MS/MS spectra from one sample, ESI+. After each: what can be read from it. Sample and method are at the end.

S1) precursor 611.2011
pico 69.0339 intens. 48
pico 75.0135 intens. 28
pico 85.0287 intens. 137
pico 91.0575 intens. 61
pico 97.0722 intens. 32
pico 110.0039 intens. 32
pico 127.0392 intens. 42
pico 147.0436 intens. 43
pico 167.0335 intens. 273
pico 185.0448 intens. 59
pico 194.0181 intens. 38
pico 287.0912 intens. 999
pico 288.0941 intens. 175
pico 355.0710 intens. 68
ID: C28H35O15+; most likely C28H34O15 as [M+H]+. No structure assigned. Likely class: Flavonoids. Estimated probability 0.96. tR 134 s.
Peak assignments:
  m/z 69.0339 C4H5O+
  m/z 85.0287 C4H5O2+
  m/z 127.0392 C6H7O3+
  m/z 147.0436 C9H7O2+
  m/z 167.0335 C8H7O4+
  m/z 185.0448 C8H9O5+
  m/z 287.0912 C16H15O5+
  m/z 355.0710 C8H19O15+

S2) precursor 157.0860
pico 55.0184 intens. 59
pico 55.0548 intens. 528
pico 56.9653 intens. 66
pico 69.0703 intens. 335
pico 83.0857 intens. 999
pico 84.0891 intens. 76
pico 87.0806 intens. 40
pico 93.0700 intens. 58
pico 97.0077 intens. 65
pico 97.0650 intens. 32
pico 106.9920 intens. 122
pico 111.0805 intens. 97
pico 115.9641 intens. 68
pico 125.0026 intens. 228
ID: Ion formula C8H13O3+; adduct and structure open. Estimated probability 1.00. tR 135 s.
Peak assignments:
  m/z 55.0184 C3H3O+ loss of C5H10O2
  m/z 55.0548 C4H7+ loss of C4H6O3
  m/z 69.0703 C5H9+ loss of C3H4O3
  m/z 83.0857 C6H11+ loss of C2H2O3
  m/z 93.0700 C7H9+ loss of CH2O2 + H2O
  m/z 111.0805 C7H11O+ loss of CH2O2

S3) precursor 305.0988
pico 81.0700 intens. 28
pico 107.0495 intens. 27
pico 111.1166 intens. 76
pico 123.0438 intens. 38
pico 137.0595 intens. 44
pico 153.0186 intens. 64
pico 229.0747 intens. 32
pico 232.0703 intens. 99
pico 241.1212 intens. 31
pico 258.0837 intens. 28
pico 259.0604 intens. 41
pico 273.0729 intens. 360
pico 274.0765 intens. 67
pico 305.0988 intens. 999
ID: C14H18NaO6+; most likely C14H18O6 as [M+Na]+. No structure assigned. Estimated probability 0.92. tR 140 s.
Peak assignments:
  m/z 81.0700 C6H9+
  m/z 107.0495 C7H7O+ loss of C7H11NaO5
  m/z 111.1166 C8H15+ loss of C6H3NaO6
  m/z 123.0438 C7H7O2+ loss of C7H11NaO4
  m/z 137.0595 C8H9O2+ loss of C6H9NaO4
  m/z 153.0186 C7H5O4+ loss of C7H13NaO2
  m/z 232.0703 C11H13NaO4+•
  m/z 273.0729 C13H14NaO5+ loss of CH4O
  m/z 305.0988 C14H18NaO6+ (precursor)

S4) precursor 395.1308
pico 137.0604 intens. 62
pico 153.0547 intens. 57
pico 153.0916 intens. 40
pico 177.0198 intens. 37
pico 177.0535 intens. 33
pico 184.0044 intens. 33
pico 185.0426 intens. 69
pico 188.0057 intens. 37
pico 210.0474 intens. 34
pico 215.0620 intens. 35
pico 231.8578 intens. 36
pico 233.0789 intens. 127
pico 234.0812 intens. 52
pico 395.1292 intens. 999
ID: C17H24NaO9+; most likely C17H24O9 as [M+Na]+. No structure assigned. Estimated probability 0.97. tR 142 s.
Peak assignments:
  m/z 137.0604 C8H9O2+
  m/z 153.0547 C8H9O3+
  m/z 153.0916 C9H13O2+
  m/z 185.0426 C6H10NaO5+
  m/z 233.0789 C11H14NaO4+ loss of C6H10O5
  m/z 395.1292 C17H24NaO9+ (precursor)
Ranked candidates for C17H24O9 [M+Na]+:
  Syringin, COc1cc(C=CCO)cc(OC)c1OC1OC(CO)C(O)C(O)C1O: 0.10
  none of these: 0.90

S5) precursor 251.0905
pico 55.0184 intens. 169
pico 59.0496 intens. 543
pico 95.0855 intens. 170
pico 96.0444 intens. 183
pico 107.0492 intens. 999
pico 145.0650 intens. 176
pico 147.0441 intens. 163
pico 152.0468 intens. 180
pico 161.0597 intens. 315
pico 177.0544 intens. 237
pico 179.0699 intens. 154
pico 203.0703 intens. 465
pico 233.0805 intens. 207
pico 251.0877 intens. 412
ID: Best ion formula, uncertain: C13H15O5+. Estimated probability 0.89. tR 143 s.
Peak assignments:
  m/z 55.0184 C3H3O+ loss of C10H12O4
  m/z 59.0496 C3H7O+ loss of C10H8O4
  m/z 95.0855 C7H11+ loss of C6H4O5
  m/z 107.0492 C7H7O+ loss of C6H8O4
  m/z 145.0650 C10H9O+ loss of C3H6O4
  m/z 147.0441 C9H7O2+ loss of C4H8O3
  m/z 152.0468 C8H8O3+•
  m/z 161.0597 C10H9O2+ loss of C3H6O3
  m/z 177.0544 C10H9O3+ loss of C3H6O2
  m/z 179.0699 C10H11O3+ loss of C3H4O2
  m/z 203.0703 C12H11O3+ loss of CH4O2
  m/z 233.0805 C13H13O4+ loss of H2O

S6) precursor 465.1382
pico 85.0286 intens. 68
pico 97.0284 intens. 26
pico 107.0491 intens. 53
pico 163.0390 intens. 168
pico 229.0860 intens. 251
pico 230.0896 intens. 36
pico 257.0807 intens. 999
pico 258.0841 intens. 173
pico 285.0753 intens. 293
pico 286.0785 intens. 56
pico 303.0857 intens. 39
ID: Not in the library, but it fragments like Hovetrichoside C (O=C1c2c(OC3OC(CO)C(O)C(O)C3O)cc(O)cc2OC1(O)Cc1ccc(O)cc1) offset by +14.0157 = +CH2. 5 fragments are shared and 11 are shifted. Formula C22H24O11, [M+H]+. Reads as one more CH2 (methylated form or homolog). tR 143 s.
Peak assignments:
  m/z 85.0286 C4H5O2+
  m/z 97.0284 C5H5O2+
  m/z 107.0491 C7H7O+
  m/z 163.0390 C9H7O3+
  m/z 229.0860 C14H13O3+
  m/z 257.0807 C15H13O4+
  m/z 285.0753 C16H13O5+ loss of C6H12O6
  m/z 303.0857 C16H15O6+ loss of C6H10O5

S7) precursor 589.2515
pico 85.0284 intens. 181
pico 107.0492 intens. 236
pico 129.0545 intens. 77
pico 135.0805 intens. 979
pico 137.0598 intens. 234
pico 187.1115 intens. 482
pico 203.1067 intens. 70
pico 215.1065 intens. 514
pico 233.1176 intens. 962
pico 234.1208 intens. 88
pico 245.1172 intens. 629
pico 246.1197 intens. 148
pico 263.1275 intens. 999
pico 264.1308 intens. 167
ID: C27H41O14+; most likely C27H40O14 as [M+H]+. No structure assigned. Likely class: Prenol lipids. Estimated probability 0.98. tR 143 s.
Peak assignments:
  m/z 85.0284 C4H5O2+
  m/z 107.0492 C7H7O+
  m/z 129.0545 C6H9O3+
  m/z 135.0805 C9H11O+
  m/z 137.0598 C8H9O2+
  m/z 187.1115 C13H15O+
  m/z 203.1067 C13H15O2+
  m/z 215.1065 C14H15O2+
  m/z 233.1176 C14H17O3+
  m/z 245.1172 C15H17O3+
  m/z 263.1275 C15H19O4+

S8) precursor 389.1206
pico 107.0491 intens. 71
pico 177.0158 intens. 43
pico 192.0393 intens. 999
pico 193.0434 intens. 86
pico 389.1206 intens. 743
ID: C18H22NaO8+; most likely C18H22O8 as [M+Na]+. No structure assigned. Estimated probability 0.99. tR 144 s.
Peak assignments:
  m/z 107.0491 C7H7O+
  m/z 177.0158 C7H6NaO4+
  m/z 192.0393 C8H9NaO4+•
  m/z 389.1206 C18H22NaO8+ (precursor)
Ranked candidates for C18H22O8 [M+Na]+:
  COc1cc(C(O)C(CO)Oc2c(OC)cc(O)cc2OC)ccc1O: 0.15
  COc1cc(C(O)COc2c(OC)cc(O)cc2OC)cc(OC)c1O (in silico): 0.03
  none of these: 0.82

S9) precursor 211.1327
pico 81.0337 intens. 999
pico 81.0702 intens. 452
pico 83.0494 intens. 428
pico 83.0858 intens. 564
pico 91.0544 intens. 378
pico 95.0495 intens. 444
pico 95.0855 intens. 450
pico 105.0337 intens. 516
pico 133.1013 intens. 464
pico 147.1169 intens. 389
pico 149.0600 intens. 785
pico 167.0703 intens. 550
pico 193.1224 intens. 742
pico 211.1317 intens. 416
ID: Ion formula C12H19O3+; adduct and structure open. Estimated probability 1.00. tR 145 s.
Peak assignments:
  m/z 81.0337 C5H5O+ loss of C7H14O2
  m/z 81.0702 C6H9+ loss of C6H10O3
  m/z 83.0494 C5H7O+ loss of C7H12O2
  m/z 83.0858 C6H11+ loss of C6H8O3
  m/z 91.0544 C7H7+ loss of C5H12O3
  m/z 95.0495 C6H7O+ loss of C6H12O2
  m/z 95.0855 C7H11+ loss of C5H8O3
  m/z 105.0337 C7H5O+ loss of C5H14O2
  m/z 133.1013 C10H13+ loss of C2H6O3
  m/z 147.1169 C11H15+ loss of CH2O2 + H2O
  m/z 149.0600 C9H9O2+ loss of C3H10O
  m/z 167.0703 C9H11O3+ loss of C3H8
  m/z 193.1224 C12H17O2+ loss of H2O
  m/z 211.1317 C12H19O3+ (precursor)

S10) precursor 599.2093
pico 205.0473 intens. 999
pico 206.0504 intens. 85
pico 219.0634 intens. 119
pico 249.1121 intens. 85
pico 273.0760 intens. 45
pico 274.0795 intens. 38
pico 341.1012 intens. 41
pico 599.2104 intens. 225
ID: C29H36NaO12+; most likely C29H36O12 as [M+Na]+. No structure assigned. Estimated probability 0.98. tR 146 s.
Peak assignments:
  m/z 205.0473 C9H10NaO4+
  m/z 219.0634 C10H12NaO4+
  m/z 249.1121 C14H17O4+
  m/z 273.0760 C15H13O5+
  m/z 599.2104 C29H36NaO12+ (precursor)

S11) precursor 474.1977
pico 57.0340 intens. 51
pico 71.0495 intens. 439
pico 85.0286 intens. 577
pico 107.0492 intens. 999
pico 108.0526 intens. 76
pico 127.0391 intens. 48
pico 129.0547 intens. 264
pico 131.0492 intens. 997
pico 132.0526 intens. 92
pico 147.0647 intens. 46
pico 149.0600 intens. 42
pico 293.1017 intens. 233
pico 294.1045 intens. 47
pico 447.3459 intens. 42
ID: C21H32NO11+; most likely C21H28O11 as [M+NH4]+. No structure assigned. Likely class: Cinnamic acids and derivatives. Estimated probability 0.98. tR 146 s.
Peak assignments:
  m/z 57.0340 C3H5O+
  m/z 71.0495 C4H7O+
  m/z 85.0286 C4H5O2+
  m/z 107.0492 C7H7O+
  m/z 127.0391 C6H7O3+
  m/z 129.0547 C6H9O3+
  m/z 131.0492 C9H7O+
  m/z 147.0647 C6H11O4+
  m/z 149.0600 C9H9O2+
  m/z 293.1017 C15H17O6+ loss of C6H15NO5

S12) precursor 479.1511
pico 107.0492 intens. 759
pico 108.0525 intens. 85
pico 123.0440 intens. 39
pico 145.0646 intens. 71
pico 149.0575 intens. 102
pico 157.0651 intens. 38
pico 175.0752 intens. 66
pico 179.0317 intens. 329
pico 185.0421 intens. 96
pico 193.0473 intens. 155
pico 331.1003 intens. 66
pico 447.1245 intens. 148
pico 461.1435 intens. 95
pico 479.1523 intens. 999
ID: C21H28NaO11+; most likely C21H28O11 as [M+Na]+. No structure assigned. Estimated probability 0.97. tR 147 s.
Peak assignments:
  m/z 107.0492 C7H7O+
  m/z 123.0440 C7H7O2+
  m/z 145.0646 C10H9O+
  m/z 149.0575 C7H10NaO2+
  m/z 157.0651 C11H9O+
  m/z 175.0752 C11H11O2+
  m/z 179.0317 C7H8NaO4+
  m/z 185.0421 C6H10NaO5+
  m/z 193.0473 C8H10NaO4+
  m/z 331.1003 C12H20NaO9+ loss of C9H8O2
  m/z 447.1245 C20H24NaO10+ loss of CH4O
  m/z 461.1435 C21H26NaO10+ loss of H2O
  m/z 479.1523 C21H28NaO11+ (precursor)

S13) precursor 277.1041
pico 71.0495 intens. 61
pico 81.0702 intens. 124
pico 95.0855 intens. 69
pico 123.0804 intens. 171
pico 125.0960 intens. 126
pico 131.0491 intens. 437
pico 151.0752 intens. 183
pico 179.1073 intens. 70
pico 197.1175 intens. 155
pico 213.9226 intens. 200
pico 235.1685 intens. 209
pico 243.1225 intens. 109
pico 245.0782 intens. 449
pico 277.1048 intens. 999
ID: C13H18NaO5+; most likely C13H18O5 as [M+Na]+. No structure assigned. Estimated probability 0.95. tR 147 s.
Peak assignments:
  m/z 71.0495 C4H7O+
  m/z 81.0702 C6H9+ loss of C7H9NaO5
  m/z 95.0855 C7H11+ loss of C6H7NaO5
  m/z 123.0804 C8H11O+ loss of C5H7NaO4
  m/z 125.0960 C8H13O+ loss of C5H5NaO4
  m/z 131.0491 C9H7O+ loss of C4H11NaO4
  m/z 151.0752 C9H11O2+ loss of C4H7NaO3
  m/z 179.1073 C11H15O2+ loss of C2H3NaO3
  m/z 197.1175 C11H17O3+ loss of C2HNaO2
  m/z 245.0782 C12H14NaO4+ loss of CH4O
  m/z 277.1048 C13H18NaO5+ (precursor)

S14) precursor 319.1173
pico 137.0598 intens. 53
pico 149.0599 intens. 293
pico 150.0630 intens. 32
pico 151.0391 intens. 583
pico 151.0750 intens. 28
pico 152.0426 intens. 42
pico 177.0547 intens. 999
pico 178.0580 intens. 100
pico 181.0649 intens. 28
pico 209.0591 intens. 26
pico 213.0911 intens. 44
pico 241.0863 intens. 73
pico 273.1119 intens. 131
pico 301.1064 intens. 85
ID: C17H19O6+; most likely C17H18O6 as [M+H]+. No structure assigned. Estimated probability 0.99. tR 149 s.
Peak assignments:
  m/z 137.0598 C8H9O2+ loss of C9H10O4
  m/z 149.0599 C9H9O2+ loss of C8H10O4
  m/z 151.0391 C8H7O3+ loss of C9H12O3
  m/z 177.0547 C10H9O3+ loss of C7H10O3
  m/z 213.0911 C14H13O2+ loss of C3H6O4
  m/z 241.0863 C15H13O3+ loss of C2H6O3
  m/z 273.1119 C16H17O4+ loss of CH2O2
  m/z 301.1064 C17H17O5+ loss of H2O
Ranked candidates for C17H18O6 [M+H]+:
  COc1cc(C(=O)C(CO)c2ccc(O)c(OC)c2)ccc1O: 0.41
  Erone, COc1cc(C(=O)C(CO)Oc2ccccc2OC)ccc1O: 0.18
  COc1ccc(C(=O)C(O)Cc2ccc(O)c(OC)c2)c(O)c1: 0.07
  COc1ccc(O)c(C(=O)C(CO)c2ccc(OC)c(O)c2)c1: 0.04
  none of these: 0.30

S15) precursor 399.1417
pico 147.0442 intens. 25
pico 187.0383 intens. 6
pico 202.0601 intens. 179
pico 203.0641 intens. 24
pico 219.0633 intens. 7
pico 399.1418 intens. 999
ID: C20H24NaO7+; most likely C20H24O7 as [M+Na]+. No structure assigned. Estimated probability 0.98. tR 149 s.
Peak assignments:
  m/z 147.0442 C9H7O2+
  m/z 202.0601 C10H11NaO3+•
  m/z 219.0633 C10H12NaO4+ loss of C10H12O3
  m/z 399.1418 C20H24NaO7+ (precursor)
Ranked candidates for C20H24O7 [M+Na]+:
  COc1cc(C(O)C(CO)Oc2ccc(C=CCO)cc2OC)ccc1O: 0.39
  none of these: 0.61

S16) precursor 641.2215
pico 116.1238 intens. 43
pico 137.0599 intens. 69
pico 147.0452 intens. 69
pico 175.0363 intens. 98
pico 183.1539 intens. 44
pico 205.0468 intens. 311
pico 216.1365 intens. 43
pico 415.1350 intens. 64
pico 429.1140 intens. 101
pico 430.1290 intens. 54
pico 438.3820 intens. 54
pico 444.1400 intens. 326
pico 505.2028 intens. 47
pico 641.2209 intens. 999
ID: C31H38NaO13+; most likely C31H38O13 as [M+Na]+. No structure assigned. Estimated probability 0.99. tR 149 s.
Peak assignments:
  m/z 137.0599 C8H9O2+
  m/z 175.0363 C8H8NaO3+
  m/z 205.0468 C9H10NaO4+
  m/z 415.1350 C20H24NaO8+
  m/z 429.1140 C20H22NaO9+
  m/z 505.2028 C24H34NaO10+ loss of C7H4O3
  m/z 641.2209 C31H38NaO13+ (precursor)

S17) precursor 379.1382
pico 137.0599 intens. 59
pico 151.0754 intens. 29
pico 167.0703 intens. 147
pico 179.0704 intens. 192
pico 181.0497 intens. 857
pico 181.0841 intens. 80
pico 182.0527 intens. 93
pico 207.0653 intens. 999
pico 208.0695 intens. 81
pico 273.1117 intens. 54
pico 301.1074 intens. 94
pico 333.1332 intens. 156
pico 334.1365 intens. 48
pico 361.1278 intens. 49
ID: C19H23O8+; most likely C19H22O8 as [M+H]+. No structure assigned. Estimated probability 0.95. tR 149 s.
Peak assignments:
  m/z 137.0599 C8H9O2+
  m/z 167.0703 C9H11O3+
  m/z 179.0704 C10H11O3+
  m/z 181.0497 C9H9O4+ loss of C10H14O4
  m/z 207.0653 C11H11O4+ loss of C8H12O4
  m/z 273.1117 C16H17O4+ loss of C3H6O4
  m/z 301.1074 C17H17O5+ loss of C2H6O3
  m/z 333.1332 C18H21O6+ loss of CH2O2
  m/z 361.1278 C19H21O7+ loss of H2O
Ranked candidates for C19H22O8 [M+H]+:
  COc1cc(C(=O)C(CO)c2cc(OC)c(O)c(OC)c2)cc(OC)c1O: 0.18
  COc1cc(C(=O)C(CO)Oc2c(OC)cccc2OC)cc(OC)c1O: 0.07
  none of these: 0.75

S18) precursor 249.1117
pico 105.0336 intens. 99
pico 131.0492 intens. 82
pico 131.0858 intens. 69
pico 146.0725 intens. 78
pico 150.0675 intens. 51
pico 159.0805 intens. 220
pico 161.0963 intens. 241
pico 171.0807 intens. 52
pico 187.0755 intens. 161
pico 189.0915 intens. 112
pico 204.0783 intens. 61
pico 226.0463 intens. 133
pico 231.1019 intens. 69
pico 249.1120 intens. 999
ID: Ion formula C14H17O4+; adduct and structure open. Estimated probability 0.99. tR 149 s.
Peak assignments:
  m/z 105.0336 C7H5O+ loss of C7H12O3
  m/z 131.0492 C9H7O+ loss of C5H10O3
  m/z 131.0858 C10H11+ loss of C4H6O4
  m/z 146.0725 C10H10O+•
  m/z 150.0675 C9H10O2+•
  m/z 159.0805 C11H11O+ loss of C3H6O3
  m/z 161.0963 C11H13O+ loss of C3H4O3
  m/z 171.0807 C12H11O+ loss of C2H6O3
  m/z 187.0755 C12H11O2+ loss of C2H6O2
  m/z 189.0915 C12H13O2+ loss of C2H4O2
  m/z 204.0783 C12H12O3+•
  m/z 231.1019 C14H15O3+ loss of H2O
  m/z 249.1120 C14H17O4+ (precursor)

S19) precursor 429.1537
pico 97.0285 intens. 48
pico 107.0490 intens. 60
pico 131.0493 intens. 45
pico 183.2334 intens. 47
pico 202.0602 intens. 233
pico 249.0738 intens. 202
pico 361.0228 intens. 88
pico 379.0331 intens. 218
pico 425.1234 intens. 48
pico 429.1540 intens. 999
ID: C21H26NaO8+; most likely C21H26O8 as [M+Na]+. No structure assigned. Estimated probability 0.97. tR 150 s.
Peak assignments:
  m/z 97.0285 C5H5O2+
  m/z 107.0490 C7H7O+
  m/z 131.0493 C9H7O+
  m/z 202.0602 C10H11NaO3+•
  m/z 249.0738 C11H14NaO5+ loss of C10H12O3
  m/z 429.1540 C21H26NaO8+ (precursor)
Ranked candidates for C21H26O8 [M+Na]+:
  COc1cc(C=CCO)ccc1OC(CO)C(O)c1cc(OC)c(O)c(OC)c1: 0.43
  none of these: 0.57

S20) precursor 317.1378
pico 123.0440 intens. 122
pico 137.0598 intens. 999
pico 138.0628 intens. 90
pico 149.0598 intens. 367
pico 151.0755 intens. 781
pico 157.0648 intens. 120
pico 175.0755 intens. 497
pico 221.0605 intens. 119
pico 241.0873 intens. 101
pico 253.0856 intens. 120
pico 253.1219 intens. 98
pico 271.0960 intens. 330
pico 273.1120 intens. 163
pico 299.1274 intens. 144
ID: Ion formula C18H21O5+; adduct and structure open. Estimated probability 1.00. tR 151 s.
Peak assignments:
  m/z 123.0440 C7H7O2+ loss of C11H14O3
  m/z 137.0598 C8H9O2+ loss of C10H12O3
  m/z 149.0598 C9H9O2+ loss of C9H12O3
  m/z 151.0755 C9H11O2+ loss of C9H10O3
  m/z 157.0648 C11H9O+ loss of C7H12O4
  m/z 175.0755 C11H11O2+ loss of C7H10O3
  m/z 221.0605 C15H9O2+ loss of C3H12O3
  m/z 241.0873 C15H13O3+ loss of C3H8O2
  m/z 253.0856 C16H13O3+ loss of C2H8O2
  m/z 253.1219 C17H17O2+ loss of CH2O2 + H2O
  m/z 271.0960 C16H15O4+ loss of C2H6O
  m/z 273.1120 C16H17O4+ loss of C2H4O
  m/z 299.1274 C18H19O4+ loss of H2O

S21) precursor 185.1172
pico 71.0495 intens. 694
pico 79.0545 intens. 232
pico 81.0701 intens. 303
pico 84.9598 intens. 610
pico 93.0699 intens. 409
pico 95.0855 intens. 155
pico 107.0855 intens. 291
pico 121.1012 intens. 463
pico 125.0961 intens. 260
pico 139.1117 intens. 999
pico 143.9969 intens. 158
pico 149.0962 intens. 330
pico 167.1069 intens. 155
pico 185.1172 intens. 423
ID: Ion formula C10H17O3+; adduct and structure open. Estimated probability 0.99. tR 151 s.
Peak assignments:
  m/z 71.0495 C4H7O+ loss of C6H10O2
  m/z 79.0545 C6H7+ loss of C4H10O3
  m/z 81.0701 C6H9+ loss of C4H8O3
  m/z 93.0699 C7H9+ loss of C3H8O3
  m/z 95.0855 C7H11+ loss of C3H6O3
  m/z 107.0855 C8H11+ loss of C2H6O3
  m/z 121.1012 C9H13+ loss of CH2O2 + H2O
  m/z 125.0961 C8H13O+ loss of C2H4O2
  m/z 139.1117 C9H15O+ loss of CH2O2
  m/z 149.0962 C10H13O+ loss of 2 H2O
  m/z 167.1069 C10H15O2+ loss of H2O
  m/z 185.1172 C10H17O3+ (precursor)

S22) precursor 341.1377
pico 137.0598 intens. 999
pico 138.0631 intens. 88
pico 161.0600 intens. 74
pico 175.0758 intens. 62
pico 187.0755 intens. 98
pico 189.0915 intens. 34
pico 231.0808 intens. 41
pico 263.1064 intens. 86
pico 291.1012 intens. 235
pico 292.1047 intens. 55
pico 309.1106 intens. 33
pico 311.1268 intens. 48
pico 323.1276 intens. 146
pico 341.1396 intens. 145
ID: Ion formula C20H21O5+; adduct and structure open. Estimated probability 1.00. tR 152 s.
Peak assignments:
  m/z 137.0598 C8H9O2+
  m/z 161.0600 C10H9O2+ loss of C10H12O3
  m/z 175.0758 C11H11O2+ loss of C9H10O3
  m/z 187.0755 C12H11O2+ loss of C8H10O3
  m/z 231.0808 C17H11O+ loss of C3H10O4
  m/z 263.1064 C18H15O2+ loss of C2H6O3
  m/z 291.1012 C19H15O3+ loss of CH6O2
  m/z 311.1268 C19H19O4+ loss of CH2O
  m/z 323.1276 C20H19O4+ loss of H2O
  m/z 341.1396 C20H21O5+ (precursor)
Ranked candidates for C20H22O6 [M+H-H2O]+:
  pinoresinol, COc1cc(C2OCC3C(c4ccc(O)c(OC)c4)OCC23)ccc1O: 0.36
  Dehydrodiconiferyl alcohol, COc1cc(C2Oc3c(OC)cc(C=CCO)cc3C2CO)ccc1O: 0.03
  none of these: 0.61

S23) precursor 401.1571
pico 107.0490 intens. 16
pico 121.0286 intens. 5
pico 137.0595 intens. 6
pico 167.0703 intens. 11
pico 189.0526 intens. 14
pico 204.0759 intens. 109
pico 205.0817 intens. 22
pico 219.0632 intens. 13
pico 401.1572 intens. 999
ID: C20H26NaO7+; most likely C20H26O7 as [M+Na]+. No structure assigned. Estimated probability 0.93. tR 154 s.
Peak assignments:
  m/z 107.0490 C7H7O+
  m/z 121.0286 C7H5O2+
  m/z 137.0595 C8H9O2+
  m/z 167.0703 C9H11O3+
  m/z 189.0526 C9H10NaO3+
  m/z 204.0759 C10H13NaO3+•
  m/z 219.0632 C10H12NaO4+ loss of C10H14O3
  m/z 401.1572 C20H26NaO7+ (precursor)
Ranked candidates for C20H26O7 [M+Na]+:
  4,7,9,9'-Tetrahydroxy-3,3'-dimethoxy-8-O-4'-neolignan, COc1cc(C(O)C(CO)Oc2ccc(CCCO)cc2OC)ccc1O: 0.48
  none of these: 0.52

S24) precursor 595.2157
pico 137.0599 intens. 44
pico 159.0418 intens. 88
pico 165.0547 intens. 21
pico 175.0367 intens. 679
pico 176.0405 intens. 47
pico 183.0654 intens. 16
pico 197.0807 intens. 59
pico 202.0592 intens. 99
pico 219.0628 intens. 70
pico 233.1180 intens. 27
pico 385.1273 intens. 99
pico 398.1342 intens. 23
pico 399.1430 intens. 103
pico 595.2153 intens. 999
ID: C30H36NaO11+; most likely C30H36O11 as [M+Na]+. No structure assigned. Estimated probability 0.94. tR 154 s.
Peak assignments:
  m/z 137.0599 C8H9O2+
  m/z 159.0418 C8H8NaO2+
  m/z 175.0367 C8H8NaO3+
  m/z 197.0807 C10H13O4+
  m/z 202.0592 C10H11NaO3+•
  m/z 219.0628 C10H12NaO4+
  m/z 595.2153 C30H36NaO11+ (precursor)
Ranked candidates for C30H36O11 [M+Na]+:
  COc1cc(C(O)C(CO)Oc2ccc(C(O)C(CO)Oc3ccc(C=CCO)cc3OC)cc2OC)ccc1O (in silico): 0.13
  COc1cc(C(O)C(CO)Oc2c(OC)cc(C3Oc4c(O)cc(CCCO)cc4C3CO)cc2OC)ccc1O (in silico): 0.06
  COc1cc(C(O)C(CO)Oc2ccc(C3OC(c4ccc(O)c(OC)c4)C(CO)C3CO)cc2OC)ccc1O: 0.03
  COc1ccc(C(O)C(CO)Oc2c(OC)cc(C3Oc4c(O)cc(CCCO)cc4C3CO)cc2OC)cc1O: 0.03
  none of these: 0.75

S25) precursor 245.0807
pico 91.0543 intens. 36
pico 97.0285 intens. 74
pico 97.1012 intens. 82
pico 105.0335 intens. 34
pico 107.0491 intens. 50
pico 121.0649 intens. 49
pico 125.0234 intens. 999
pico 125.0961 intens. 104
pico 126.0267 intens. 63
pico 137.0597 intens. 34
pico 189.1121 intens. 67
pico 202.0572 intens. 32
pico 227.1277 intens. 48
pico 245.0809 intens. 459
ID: Ion formula C14H13O4+; adduct and structure open. Estimated probability 0.95. tR 155 s.
Peak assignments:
  m/z 97.0285 C5H5O2+ loss of C9H8O2
  m/z 107.0491 C7H7O+ loss of C7H6O3
  m/z 121.0649 C8H9O+ loss of C6H4O3
  m/z 125.0234 C6H5O3+ loss of C8H8O
  m/z 245.0809 C14H13O4+ (precursor)

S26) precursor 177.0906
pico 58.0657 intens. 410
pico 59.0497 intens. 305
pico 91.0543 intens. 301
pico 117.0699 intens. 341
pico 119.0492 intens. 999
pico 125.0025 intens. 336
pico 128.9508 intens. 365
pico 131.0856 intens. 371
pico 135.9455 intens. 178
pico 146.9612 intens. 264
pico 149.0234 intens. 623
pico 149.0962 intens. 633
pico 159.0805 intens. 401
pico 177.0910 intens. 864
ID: Ion formula C11H13O2+; adduct and structure open. Estimated probability 1.00. tR 157 s.
Peak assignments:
  m/z 59.0497 C3H7O+ loss of C8H6O
  m/z 91.0543 C7H7+ loss of C4H6O2
  m/z 117.0699 C9H9+ loss of C2H4O2
  m/z 119.0492 C8H7O+ loss of C3H6O
  m/z 131.0856 C10H11+ loss of CH2O2
  m/z 149.0962 C10H13O+ loss of CO
  m/z 159.0805 C11H11O+ loss of H2O
  m/z 177.0910 C11H13O2+ (precursor)

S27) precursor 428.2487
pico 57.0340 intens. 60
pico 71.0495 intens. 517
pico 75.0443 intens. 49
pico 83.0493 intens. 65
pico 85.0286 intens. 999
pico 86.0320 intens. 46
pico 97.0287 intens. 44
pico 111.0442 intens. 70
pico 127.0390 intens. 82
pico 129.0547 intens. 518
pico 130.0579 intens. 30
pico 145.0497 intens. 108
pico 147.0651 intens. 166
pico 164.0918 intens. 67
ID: C18H38NO10+; most likely C18H34O10 as [M+NH4]+. No structure assigned. Likely class: Fatty Acyls. Estimated probability 0.99. tR 157 s.
Peak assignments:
  m/z 57.0340 C3H5O+
  m/z 71.0495 C4H7O+
  m/z 75.0443 C3H7O2+
  m/z 83.0493 C5H7O+
  m/z 85.0286 C4H5O2+
  m/z 97.0287 C5H5O2+
  m/z 111.0442 C6H7O2+
  m/z 127.0390 C6H7O3+
  m/z 129.0547 C6H9O3+
  m/z 145.0497 C6H9O4+
  m/z 147.0651 C6H11O4+
  m/z 164.0918 C6H14NO4+
Ranked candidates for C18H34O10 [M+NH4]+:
  CCCCCCOC1OC(COC2OC(C)C(O)C(O)C2O)C(O)C(O)C1O (in silico): 0.06
  CCCCCCOC1OC(CO)C(O)C(O)C1OC1OC(C)C(O)C(O)C1O: 0.04
  none of these: 0.90

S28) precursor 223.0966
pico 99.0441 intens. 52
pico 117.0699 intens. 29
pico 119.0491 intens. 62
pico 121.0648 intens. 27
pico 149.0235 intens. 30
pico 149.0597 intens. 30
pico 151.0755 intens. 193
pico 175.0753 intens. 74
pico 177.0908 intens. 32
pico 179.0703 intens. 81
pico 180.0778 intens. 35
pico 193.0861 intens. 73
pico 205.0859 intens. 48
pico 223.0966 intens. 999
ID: C12H15O4+; most likely C12H14O4 as [M+H]+. No structure assigned. Estimated probability 0.75. tR 158 s.
Peak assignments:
  m/z 99.0441 C5H7O2+ loss of C7H8O2
  m/z 117.0699 C9H9+ loss of C3H6O4
  m/z 119.0491 C8H7O+ loss of C4H8O3
  m/z 121.0648 C8H9O+ loss of C4H6O3
  m/z 149.0235 C8H5O3+ loss of C4H10O
  m/z 149.0597 C9H9O2+ loss of C3H6O2
  m/z 151.0755 C9H11O2+ loss of C3H4O2
  m/z 175.0753 C11H11O2+ loss of CH4O2
  m/z 177.0908 C11H13O2+ loss of CH2O2
  m/z 179.0703 C10H11O3+ loss of C2H4O
  m/z 180.0778 C10H12O3+•
  m/z 193.0861 C11H13O3+ loss of CH2O
  m/z 205.0859 C12H13O3+ loss of H2O
  m/z 223.0966 C12H15O4+ (precursor)

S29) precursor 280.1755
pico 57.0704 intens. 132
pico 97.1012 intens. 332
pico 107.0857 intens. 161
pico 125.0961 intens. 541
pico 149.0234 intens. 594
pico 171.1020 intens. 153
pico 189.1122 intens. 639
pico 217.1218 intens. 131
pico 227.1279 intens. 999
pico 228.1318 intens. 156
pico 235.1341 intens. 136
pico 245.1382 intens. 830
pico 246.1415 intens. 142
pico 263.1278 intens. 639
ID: C12H26NO6+; most likely C12H22O6 as [M+NH4]+. No structure assigned. Estimated probability 0.95. tR 158 s.
Peak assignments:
  m/z 57.0704 C4H9+
  m/z 97.1012 C7H13+ loss of C5H13NO6
  m/z 107.0857 C8H11+ loss of C4H15NO6
  m/z 125.0961 C8H13O+ loss of C4H13NO5
  m/z 171.1020 C9H15O3+ loss of C3H11NO3
  m/z 189.1122 C9H17O4+ loss of C3H9NO2
  m/z 227.1279 C12H19O4+ loss of 2 H2O + NH3
  m/z 245.1382 C12H21O5+ loss of H2O + NH3

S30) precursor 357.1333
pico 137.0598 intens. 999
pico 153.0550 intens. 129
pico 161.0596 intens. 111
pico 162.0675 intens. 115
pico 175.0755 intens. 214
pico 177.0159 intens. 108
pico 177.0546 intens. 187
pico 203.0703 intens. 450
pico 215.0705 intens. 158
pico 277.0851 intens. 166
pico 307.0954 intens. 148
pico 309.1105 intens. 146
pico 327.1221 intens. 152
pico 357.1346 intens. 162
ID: Ion formula C20H21O6+; adduct and structure open. Estimated probability 1.00. tR 161 s.
Peak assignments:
  m/z 137.0598 C8H9O2+
  m/z 153.0550 C8H9O3+
  m/z 161.0596 C10H9O2+ loss of C10H12O4
  m/z 162.0675 C10H10O2+•
  m/z 175.0755 C11H11O2+ loss of C9H10O4
  m/z 177.0546 C10H9O3+ loss of C10H12O3
  m/z 203.0703 C12H11O3+ loss of C8H10O3
  m/z 215.0705 C13H11O3+ loss of C7H10O3
  m/z 277.0851 C18H13O3+ loss of C2H8O3
  m/z 307.0954 C19H15O4+ loss of CH6O2
  m/z 309.1105 C19H17O4+ loss of CH4O2
  m/z 327.1221 C19H19O5+ loss of CH2O
  m/z 357.1346 C20H21O6+ (precursor)
Ranked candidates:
  Balanophonin, COc1cc(C2Oc3c(OC)cc(C=CC=O)cc3C2CO)ccc1O as [M+H]+: 0.17
  Erythro-Guaiacylglycerol-beta-coniferyl aldehyde ether, COc1cc(C(O)C(CO)Oc2ccc(C=CC=O)cc2OC)ccc1O as [M+H-H2O]+: 0.04
  Pluviatilol, COc1cc(C2OCC3C(c4ccc5c(c4)OCO5)OCC23)ccc1O as [M+H]+: 0.03
  none of these: 0.76

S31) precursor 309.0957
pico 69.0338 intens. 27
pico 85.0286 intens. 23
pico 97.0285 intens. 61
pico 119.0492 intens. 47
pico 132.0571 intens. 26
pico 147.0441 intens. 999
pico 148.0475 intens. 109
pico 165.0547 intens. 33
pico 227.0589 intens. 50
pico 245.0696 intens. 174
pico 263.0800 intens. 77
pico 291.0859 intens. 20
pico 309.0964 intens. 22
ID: Ion formula C15H17O7+; adduct and structure open. Estimated probability 0.98. tR 162 s.
Peak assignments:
  m/z 97.0285 C5H5O2+
  m/z 119.0492 C8H7O+ loss of C7H10O6
  m/z 147.0441 C9H7O2+ loss of C6H10O5
  m/z 309.0964 C15H17O7+ (precursor)

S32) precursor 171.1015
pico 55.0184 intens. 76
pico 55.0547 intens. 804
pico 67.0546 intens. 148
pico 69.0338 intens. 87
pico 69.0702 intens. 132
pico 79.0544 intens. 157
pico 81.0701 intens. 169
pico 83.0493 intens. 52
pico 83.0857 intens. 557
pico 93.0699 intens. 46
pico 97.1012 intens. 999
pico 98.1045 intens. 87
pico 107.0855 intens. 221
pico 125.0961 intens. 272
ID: Ion formula C9H15O3+; adduct and structure open. Likely class: Lactones. Estimated probability 1.00. tR 163 s.
Peak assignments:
  m/z 55.0184 C3H3O+ loss of C6H12O2
  m/z 55.0547 C4H7+ loss of C5H8O3
  m/z 67.0546 C5H7+ loss of C4H8O3
  m/z 69.0338 C4H5O+ loss of C5H10O2
  m/z 69.0702 C5H9+ loss of C4H6O3
  m/z 79.0544 C6H7+ loss of C3H8O3
  m/z 81.0701 C6H9+ loss of C3H6O3
  m/z 83.0493 C5H7O+ loss of C4H8O2
  m/z 83.0857 C6H11+ loss of C3H4O3
  m/z 93.0699 C7H9+ loss of C2H6O3
  m/z 97.1012 C7H13+ loss of C2H2O3
  m/z 107.0855 C8H11+ loss of CH2O2 + H2O
  m/z 125.0961 C8H13O+ loss of CH2O2

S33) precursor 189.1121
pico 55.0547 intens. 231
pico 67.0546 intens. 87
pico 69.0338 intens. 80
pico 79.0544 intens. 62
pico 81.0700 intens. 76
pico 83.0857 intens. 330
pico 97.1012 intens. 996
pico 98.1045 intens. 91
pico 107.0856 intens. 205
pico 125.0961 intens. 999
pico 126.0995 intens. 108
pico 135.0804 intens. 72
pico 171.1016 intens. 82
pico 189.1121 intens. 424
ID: [M+H]+, C9H16O4, C(CCCCC(=O)O)CCC(=O)O, Azelaic acid [level 2] No standard was run, so an isomer is possible. Belongs to Lipids and lipid-like molecules > Fatty Acyls. tR 164 s.
Peak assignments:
  m/z 55.0547 C4H7+ loss of C5H10O4
  m/z 67.0546 C5H7+ loss of C4H10O4
  m/z 69.0338 C4H5O+ loss of C5H12O3
  m/z 79.0544 C6H7+ loss of C3H10O4
  m/z 81.0700 C6H9+ loss of C3H8O4
  m/z 83.0857 C6H11+ loss of C3H6O4
  m/z 97.1012 C7H13+ loss of C2H4O4
  m/z 107.0856 C8H11+ loss of CH6O4
  m/z 125.0961 C8H13O+ loss of CH2O2 + H2O
  m/z 135.0804 C9H11O+ loss of 3 H2O
  m/z 171.1016 C9H15O3+ loss of H2O
  m/z 189.1121 C9H17O4+ (precursor)

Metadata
MS platform: Q Exactive
Sample metadata: run type: medium control; material: bedding
Project: ONR RatStudy
Tags: Sleep Deprivation
